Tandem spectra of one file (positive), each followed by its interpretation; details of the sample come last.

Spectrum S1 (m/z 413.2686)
85.0653,19 [C5H9O+]
107.0859,35 [C8H11+]
113.0600,29 [C6H9O2+]
119.0857,26 [C9H11+]
131.0856,17 [C10H11+]
135.0805,32
145.1012,17
149.0961,34
163.0753,22 [C10H11O2+]
173.1324,18 [C13H17+]
185.1324,16 [C14H17+]
187.1481,14 [C14H19+]
195.1015,100 [C11H15O3+]
215.1430,16 [C15H19O+]
235.1315,14
239.1792,13 [C18H23+]
267.1548,20
299.2004,19 [C20H27O2+]
ID: The ion is C26H37O4+. (p = 0.94). Retention time: 645 s.

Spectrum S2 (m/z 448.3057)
85.0654,12 [C5H9O+]
95.0496,8 [C6H7O+]
107.0859,23 [C8H11+]
113.0600,16 [C6H9O2+]
119.0858,11 [C9H11+]
125.0599,8 [C7H9O2+]
131.0856,11 [C10H11+]
135.0805,24
145.1013,11
149.0961,15
153.0910,8 [C9H13O2+]
163.0753,18 [C10H11O2+]
171.1168,8 [C13H15+]
173.1325,13 [C13H17+]
185.1325,18 [C14H17+]
187.1482,11 [C14H19+]
195.1016,100 [C11H15O3+]
227.1270,9 [C12H19O4+]
ID: The ion is C26H42NO5+. (p = 1.00). Retention time: 645 s.

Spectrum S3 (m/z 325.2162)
119.0857,21 [C9H11+]
143.0855,14 [C11H11+]
157.1012,16 [C12H13+]
187.1117,15 [C13H15O+]
193.1012,15 [C15H13+]
194.1089,13 [C15H14+•]
195.1168,19 [C15H15+]
207.1167,16 [C16H15+]
209.1324,55 [C16H17+]
235.1479,17 [C18H19+]
237.1273,23 [C17H17O+]
260.1557,21 [C20H20+•]
267.1741,14 [C19H23O+]
269.1533,17 [C18H21O2+]
275.1791,26 [C21H23+]
293.1896,35 [C21H25O+]
307.2052,27 [C22H27O+]
325.2157,100 [C22H29O2+ (precursor)]
ID: The ion is C22H29O2+. (p = 1.00). Retention time: 647 s.

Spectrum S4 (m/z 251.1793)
105.0703,5 [C8H9+]
107.0859,9 [C8H11+]
119.0858,7 [C9H11+]
143.0856,7 [C11H11+]
145.1012,10
157.1012,12 [C12H13+]
159.1169,6 [C12H15+]
171.1168,7 [C13H15+]
181.1012,8 [C14H13+]
194.1091,6 [C15H14+•]
195.1169,25 [C15H15+]
207.1170,5 [C16H15+]
209.1326,29 [C16H17+]
221.1324,7 [C17H17+]
222.1405,5 [C17H18+•]
223.1481,7 [C17H19+]
236.1559,10 [C18H20+•]
251.1796,100 [C19H23+ (precursor)]
ID: The ion is C19H23+. (p = 0.94). Retention time: 648 s.

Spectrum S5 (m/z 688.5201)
85.1018,17 [C6H13+]
87.0446,10 [C4H7O2+]
89.0602,100 [C4H9O2+]
97.1017,4
111.1171,3
117.0913,9 [C6H13O2+]
131.0705,3
133.0860,55
177.1122,18 [C8H17O4+]
221.1380,3
257.2475,6 [C16H33O2+]
301.2736,4
671.4945,3
ID: C34H74NO12+; most likely C34H70O12 as [M+NH4]+. No structure assigned. (p = 0.99). Retention time: 649 s.
Structure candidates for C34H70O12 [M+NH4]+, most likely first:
CCCCCCCCCCCCOCCOCCOCCOCCOCCOCCOCCOCCOCCOCCOCCO (46%)
CCCCCCCCCCOCC(C)OCC(C)OCCOCCOCCOCCOCCOCCOCCOCCOCCO (in silico) (6%)
not listed (48%)

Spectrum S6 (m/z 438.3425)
85.1018,20 [C6H13+]
87.0446,18 [C4H7O2+]
89.0602,41 [C4H9O2+]
97.1017,4 [C7H13+]
103.0394,100 [C4H7O3+]
103.0757,75 [C5H11O2+]
121.0861,16
131.0704,12 [C6H11O3+]
133.0860,20
147.0652,11 [C6H11O4+]
147.1015,8 [C7H15O3+]
163.0964,4 [C7H15O4+]
191.1278,4
207.1227,18 [C9H19O5+]
235.1175,8 [C10H19O6+]
253.1281,12 [C10H21O7+]
257.2474,6 [C16H33O2+]
421.3158,11 [C22H45O7+]
ID: C22H48NO7+; most likely C22H44O7 as [M+NH4]+. No structure assigned. (p = 0.99). Retention time: 650 s.
Structure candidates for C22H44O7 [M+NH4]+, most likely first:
3,6,9,12,15-Pentaoxaheptacosanoicacid, CCCCCCCCCCCCOCCOCCOCCOCCOCC(=O)O (49%)
not listed (51%)

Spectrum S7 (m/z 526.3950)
85.1018,17 [C6H13+]
87.0446,16 [C4H7O2+]
89.0603,47 [C4H9O2+]
103.0394,100 [C4H7O3+]
103.0758,25 [C5H11O2+]
117.0913,5 [C6H13O2+]
131.0704,6 [C6H11O3+]
133.0861,19
147.0653,10 [C6H11O4+]
147.1016,8 [C7H15O3+]
177.1122,6 [C8H17O4+]
207.1227,5 [C9H19O5+]
235.1177,5 [C10H19O6+]
257.2475,9 [C16H33O2+]
295.1753,5 [C13H27O7+]
301.2739,5 [C18H37O3+]
341.1807,6 [C14H29O9+]
509.3677,5 [C26H53O9+]
ID: C26H56NO9+; most likely C26H52O9 as [M+NH4]+. No structure assigned. (p = 0.94). Retention time: 650 s.
Structure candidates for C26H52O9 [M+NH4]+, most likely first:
CCCCCCCCCCCCOCCOCCOCCOCCOCCOCCOCC(=O)O (18%)
not listed (82%)

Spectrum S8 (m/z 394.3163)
77.0602,8 [C3H9O2+]
85.1017,20 [C6H13+]
87.0445,60 [C4H7O2+]
89.0601,49 [C4H9O2+]
97.1015,3
103.0393,100 [C4H7O3+]
103.0755,42 [C5H11O2+]
107.0705,8 [C4H11O3+]
131.0702,5 [C6H11O3+]
133.0858,4
147.0651,5 [C6H11O4+]
147.1014,48 [C7H15O3+]
163.0962,78 [C7H15O4+]
191.0911,18 [C8H15O5+]
209.1017,25 [C8H17O6+]
257.2470,14 [C16H33O2+]
377.2892,11 [C20H41O6+]
ID: C20H44NO6+; most likely C20H40O6 as [M+NH4]+. No structure assigned. (p = 0.94). Retention time: 650 s.
Structure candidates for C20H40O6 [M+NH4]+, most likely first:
CCCCCCCCCCCCOC(=O)COCCOCCOCCO (in silico) (10%)
2-[2-[2-(2-dodecoxyethoxy)ethoxy]ethoxy]acetic acid, CCCCCCCCCCCCOCCOCCOCCOCC(=O)O (4%)
not listed (86%)

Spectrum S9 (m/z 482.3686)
85.1018,18 [C6H13+]
87.0446,17 [C4H7O2+]
89.0603,48 [C4H9O2+]
103.0394,100 [C4H7O3+]
103.0758,29 [C5H11O2+]
131.0704,8 [C6H11O3+]
133.0860,14
147.0652,11 [C6H11O4+]
147.1016,22 [C7H15O3+]
163.0965,4 [C7H15O4+]
165.1123,4 [C7H17O4+]
175.0965,4 [C8H15O4+]
177.1122,7 [C8H17O4+]
191.0913,4 [C8H15O5+]
251.1488,7 [C11H23O6+]
257.2474,10 [C16H33O2+]
297.1544,9 [C12H25O8+]
465.3413,8 [C24H49O8+]
ID: C24H52NO8+; most likely C24H48O8 as [M+NH4]+. No structure assigned. Class: Carboxylic acids and derivatives. (p = 0.98). Retention time: 650 s.
Structure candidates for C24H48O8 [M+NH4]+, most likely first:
3,6,9,12,15,18-Hexaoxatriacontanoic acid, CCCCCCCCCCCCOCCOCCOCCOCCOCCOCC(=O)O (51%)
not listed (49%)

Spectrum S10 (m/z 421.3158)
75.0447,11 [C3H7O2+]
85.1018,22 [C6H13+]
87.0446,22 [C4H7O2+]
89.0603,44 [C4H9O2+]
95.0497,6 [C6H7O+]
103.0394,100 [C4H7O3+]
103.0758,66 [C5H11O2+]
107.0859,8 [C8H11+]
109.1016,6 [C8H13+]
119.0858,7 [C9H11+]
121.0862,15
131.0705,13 [C6H11O3+]
133.0861,20
133.1014,6
147.0653,8 [C6H11O4+]
147.1017,7 [C7H15O3+]
149.0964,6
207.1226,12 [C9H19O5+]
ID: C22H45O7+; most likely C22H44O7 as [M+H]+. No structure assigned. (p = 0.95). Retention time: 651 s.
Structure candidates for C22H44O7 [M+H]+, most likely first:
3,6,9,12,15-Pentaoxaheptacosanoicacid, CCCCCCCCCCCCOCCOCCOCCOCCOCC(=O)O (52%)
not listed (48%)

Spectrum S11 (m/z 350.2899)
85.1018,17 [C6H13+]
87.0446,56 [C4H7O2+]
89.0602,17
103.0394,79 [C4H7O3+]
103.0757,100 [C5H11O2+]
107.0706,14 [C4H11O3+]
119.0705,58 [C5H11O3+]
147.0652,25 [C6H11O4+]
165.0758,21 [C6H13O5+]
287.2579,5 [C17H35O3+]
333.2637,8 [C18H37O5+]
ID: C18H40NO5+; most likely C18H36O5 as [M+NH4]+. No structure assigned. (p = 0.97). Retention time: 651 s.

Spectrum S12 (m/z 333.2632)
85.1018,20 [C6H13+]
87.0446,74 [C4H7O2+]
89.0603,30
103.0394,100 [C4H7O3+]
103.0758,83 [C5H11O2+]
107.0707,22 [C4H11O3+]
119.0706,52 [C5H11O3+]
147.0652,13 [C6H11O4+]
165.0760,6 [C6H13O5+]
ID: C18H37O5+; most likely C18H36O5 as [M+H]+. No structure assigned. (p = 0.98). Retention time: 651 s.

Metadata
Source given for the study: Bacillariophyta
Mass spectrometer: Q Exactive
Study design: The design appears to include several culture groups (coded 1, 2 and C) with blanks and a pooled QC.
Preparation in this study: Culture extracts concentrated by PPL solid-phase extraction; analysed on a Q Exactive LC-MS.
Extract: PPL solid-phase extraction
Dataset: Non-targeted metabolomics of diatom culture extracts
